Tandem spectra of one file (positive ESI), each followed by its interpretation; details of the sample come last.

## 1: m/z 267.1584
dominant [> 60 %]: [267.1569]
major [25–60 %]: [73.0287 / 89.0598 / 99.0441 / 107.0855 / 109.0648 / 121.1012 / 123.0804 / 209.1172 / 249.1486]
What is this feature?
Unknown. Retention 152 s.

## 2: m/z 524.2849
dominant [> 60 %]: [313.2156 [C21H29O2+] / 331.2267 [C21H31O3+]]
major [25–60 %]: [89.0598 [C4H9O2+] / 97.0649 [C6H9O+] / 332.2305]
minor [5–25 %]: [109.0648 [C7H9O+] / 133.0860 [C6H13O3+] / 141.0183 [C6H5O4+] / 295.2048 [C21H27O+] / 314.2194]
Annotation?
C27H42NO9+; most likely C27H38O9 as [M+NH4]+. No structure assigned. Class: Steroids and steroid derivatives. Retention 159 s.
Possible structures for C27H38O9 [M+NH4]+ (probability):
- 11-Hydroxyprogesterone 11-glucuronide, CC(=O)C1CCC2C3CCC4=CC(=O)CCC4(C)C3C(OC3OC(C(=O)O)C(O)C(O)C3O)CC12C (43%)
- none of these (57%)

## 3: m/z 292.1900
dominant [> 60 %]: [246.1852 [C16H24NO+ (CH2O2 lost)]]
major [25–60 %]: [292.1907 [C17H26NO3+ (precursor)]]
minor [5–25 %]: [99.0441 [C5H7O2+] / 101.0598 [C5H9O2+] / 107.0855 [C8H11+] / 119.0726 [C8H9N+•] / 120.0811 [C8H10N+] / 137.0961 [C9H13O+] / 147.1168 [C11H15+] / 247.1883]
Best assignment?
C17H26NO3+; most likely C17H25NO3 as [M+H]+. No structure assigned. Class: Carboxylic acids and derivatives. Retention 159 s.

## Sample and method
Source: Homo sapiens
Mass spectrometer: Q Exactive
Study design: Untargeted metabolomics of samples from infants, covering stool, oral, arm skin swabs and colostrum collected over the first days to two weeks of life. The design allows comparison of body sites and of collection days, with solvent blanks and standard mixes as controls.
Extract: ethanol-water (9:1)
Time: day 2
Method: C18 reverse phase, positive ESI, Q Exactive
Keywords: SEED, untargeted metabolomics, fecal
Accession: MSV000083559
